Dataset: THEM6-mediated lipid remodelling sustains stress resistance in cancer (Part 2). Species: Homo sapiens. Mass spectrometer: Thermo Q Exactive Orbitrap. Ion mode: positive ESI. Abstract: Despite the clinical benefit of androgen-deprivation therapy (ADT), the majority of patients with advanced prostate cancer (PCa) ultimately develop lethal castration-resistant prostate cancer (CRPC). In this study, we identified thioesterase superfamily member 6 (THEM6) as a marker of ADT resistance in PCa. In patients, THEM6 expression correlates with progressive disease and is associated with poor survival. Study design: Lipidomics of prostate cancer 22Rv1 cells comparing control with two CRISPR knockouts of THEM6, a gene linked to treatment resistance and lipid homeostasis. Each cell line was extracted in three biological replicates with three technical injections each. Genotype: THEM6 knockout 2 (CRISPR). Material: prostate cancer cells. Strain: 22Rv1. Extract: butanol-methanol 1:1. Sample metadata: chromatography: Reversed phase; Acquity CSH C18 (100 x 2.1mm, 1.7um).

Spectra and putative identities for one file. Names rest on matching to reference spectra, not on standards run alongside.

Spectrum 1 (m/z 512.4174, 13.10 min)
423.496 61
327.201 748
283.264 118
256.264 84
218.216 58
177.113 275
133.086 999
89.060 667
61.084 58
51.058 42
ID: C26H58NO8+; most likely C26H54O8 as [M+NH4]+. No structure assigned. Likely class: Organooxygen compounds. Confidence 0.94.
Assigned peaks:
- 89.060 C4H9O2+
- 133.086 C6H13O3+
- 177.113 C8H17O4+
- 256.264 C16H34NO+
- 327.201 C14H31O8+
Possible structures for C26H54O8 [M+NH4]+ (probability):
- Dodecylheptaglycol, CCCCCCCCCCCCOCCOCCOCCOCCOCCOCCOCCO (30%)
- CCCCCCCCCCC(C)OCCOCCOCCOCCOCCOCCOCCO (in silico) (5%)
- something else (65%)

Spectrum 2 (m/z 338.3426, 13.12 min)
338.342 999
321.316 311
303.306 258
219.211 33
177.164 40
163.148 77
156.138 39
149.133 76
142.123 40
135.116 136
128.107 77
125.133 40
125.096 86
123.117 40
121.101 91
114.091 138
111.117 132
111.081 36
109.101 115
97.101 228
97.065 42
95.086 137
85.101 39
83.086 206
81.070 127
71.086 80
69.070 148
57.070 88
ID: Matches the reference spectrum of FA 22:1 amide: C22H43NO, ion [M+H]+. Double-bond position and branching are not determined. (fatty acid amide).
Assigned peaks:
- 57.070 C4H9+
- 69.070 C5H9+
- 71.086 C5H11+
- 81.070 C6H9+
- 83.086 C6H11+
- 85.101 C6H13+
- 95.086 C7H11+
- 97.065 C6H9O+
- 97.101 C7H13+
- 109.101 C8H13+
- 111.081 C7H11O+
- 111.117 C8H15+
- 114.091 C6H12NO+
- 121.101 C9H13+
- 123.117 C9H15+
- 125.096 C8H13O+
- 125.133 C9H17+
- 128.107 C7H14NO+
- 135.116 C10H15+
- 142.123 C8H16NO+
- 149.133 C11H17+
- 156.138 C9H18NO+
- 163.148 C12H19+
- 177.164 C13H21+
- 303.306 C22H39+
- 321.316 C22H41O+
- 338.342 precursor

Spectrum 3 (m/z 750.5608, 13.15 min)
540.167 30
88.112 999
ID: Not annotated.

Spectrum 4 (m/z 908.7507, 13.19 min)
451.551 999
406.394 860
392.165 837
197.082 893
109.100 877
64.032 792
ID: Unassigned.

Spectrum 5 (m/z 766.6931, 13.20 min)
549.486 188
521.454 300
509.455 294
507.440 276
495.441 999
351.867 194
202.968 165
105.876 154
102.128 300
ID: Composition C47H92NO6+; not identified further. Likely class: Glycerolipids. Confidence 0.99.
Assigned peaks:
- 495.441 C31H59O4+
- 507.440 C32H59O4+
- 509.455 C32H61O4+

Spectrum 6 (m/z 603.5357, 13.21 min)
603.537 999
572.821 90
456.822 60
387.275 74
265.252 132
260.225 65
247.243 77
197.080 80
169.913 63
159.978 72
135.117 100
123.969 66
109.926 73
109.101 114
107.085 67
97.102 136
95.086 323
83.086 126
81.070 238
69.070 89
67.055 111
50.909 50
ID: Composition C39H71O4+; not identified further. Confidence 0.99.
Assigned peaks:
- 67.055 C5H7+
- 69.070 C5H9+
- 81.070 C6H9+
- 83.086 C6H11+
- 95.086 C7H11+
- 97.102 C7H13+
- 107.085 C8H11+
- 109.101 C8H13+
- 135.117 C10H15+
- 197.080 C10H13O4+
- 247.243 C18H31+
- 265.252 C18H33O+
- 603.537 precursor

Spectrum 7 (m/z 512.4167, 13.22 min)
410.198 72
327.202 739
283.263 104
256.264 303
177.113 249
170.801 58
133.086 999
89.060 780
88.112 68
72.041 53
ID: Composition C26H58NO8+; not identified further. Likely class: Organooxygen compounds. Confidence 0.99.
Assigned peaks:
- 89.060 C4H9O2+
- 133.086 C6H13O3+
- 177.113 C8H17O4+
- 256.264 C16H34NO+
- 327.202 C14H31O8+

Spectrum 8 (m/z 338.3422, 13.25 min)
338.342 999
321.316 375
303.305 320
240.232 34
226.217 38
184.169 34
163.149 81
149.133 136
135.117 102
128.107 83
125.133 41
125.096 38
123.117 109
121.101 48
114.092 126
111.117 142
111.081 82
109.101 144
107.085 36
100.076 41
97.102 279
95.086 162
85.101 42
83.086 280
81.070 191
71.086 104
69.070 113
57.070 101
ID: FA 22:1 amide, C22H43NO, [M+H]+ (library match). Class: fatty acid amide.
Assigned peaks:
- 57.070 C4H9+
- 69.070 C5H9+
- 71.086 C5H11+
- 81.070 C6H9+
- 83.086 C6H11+
- 85.101 C6H13+
- 95.086 C7H11+
- 97.102 C7H13+
- 100.076 C5H10NO+
- 107.085 C8H11+
- 109.101 C8H13+
- 111.081 C7H11O+
- 111.117 C8H15+
- 114.092 C6H12NO+
- 121.101 C9H13+
- 123.117 C9H15+
- 125.096 C8H13O+
- 125.133 C9H17+
- 128.107 C7H14NO+
- 135.117 C10H15+
- 149.133 C11H17+
- 163.149 C12H19+
- 184.169 C11H22NO+
- 226.217 C14H28NO+
- 240.232 C15H30NO+
- 303.305 C22H39+
- 321.316 C22H41O+
- 338.342 precursor

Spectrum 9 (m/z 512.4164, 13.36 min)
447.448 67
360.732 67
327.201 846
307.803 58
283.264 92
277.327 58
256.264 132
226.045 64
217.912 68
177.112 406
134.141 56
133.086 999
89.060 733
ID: C26H58NO8+; most likely C26H54O8 as [M+NH4]+. No structure assigned. Likely class: Organooxygen compounds. Confidence 0.94.
Assigned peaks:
- 89.060 C4H9O2+
- 133.086 C6H13O3+
- 177.112 C8H17O4+
- 256.264 C16H34NO+
- 327.201 C14H31O8+
Possible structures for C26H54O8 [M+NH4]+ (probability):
- Dodecylheptaglycol, CCCCCCCCCCCCOCCOCCOCCOCCOCCOCCOCCO (30%)
- CCCCCCCCCCC(C)OCCOCCOCCOCCOCCOCCOCCO (in silico) (5%)
- something else (65%)

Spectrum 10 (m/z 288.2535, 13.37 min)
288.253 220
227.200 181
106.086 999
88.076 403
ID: Lauryl diethanolamide, C16H33NO3, [M+H]+, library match (level 2). SMILES CCCCCCCCCCCC(=O)N(CCO)CCO Chain, branch and double-bond positions are not determined. (Lipids and lipid-like molecules > Fatty Acyls).
Assigned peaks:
- 88.076 C4H10NO+
- 106.086 C4H12NO2+
- 227.200 C14H27O2+
- 288.253 precursor

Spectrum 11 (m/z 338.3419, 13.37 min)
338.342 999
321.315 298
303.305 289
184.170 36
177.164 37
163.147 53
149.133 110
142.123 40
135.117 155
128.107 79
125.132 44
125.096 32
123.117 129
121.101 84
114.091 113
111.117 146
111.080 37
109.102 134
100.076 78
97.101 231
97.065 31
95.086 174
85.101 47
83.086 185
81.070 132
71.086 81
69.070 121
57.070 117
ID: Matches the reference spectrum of FA 22:1 amide: C22H43NO, ion [M+H]+. Compound class: fatty acid amide.
Assigned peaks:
- 57.070 C4H9+
- 69.070 C5H9+
- 71.086 C5H11+
- 81.070 C6H9+
- 83.086 C6H11+
- 85.101 C6H13+
- 95.086 C7H11+
- 97.065 C6H9O+
- 97.101 C7H13+
- 100.076 C5H10NO+
- 109.102 C8H13+
- 111.080 C7H11O+
- 111.117 C8H15+
- 114.091 C6H12NO+
- 121.101 C9H13+
- 123.117 C9H15+
- 125.096 C8H13O+
- 125.132 C9H17+
- 128.107 C7H14NO+
- 135.117 C10H15+
- 142.123 C8H16NO+
- 149.133 C11H17+
- 163.147 C12H19+
- 177.164 C13H21+
- 184.170 C11H22NO+
- 303.305 C22H39+
- 321.315 C22H41O+
- 338.342 precursor

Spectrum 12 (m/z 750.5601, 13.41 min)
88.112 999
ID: No confident match or formula.
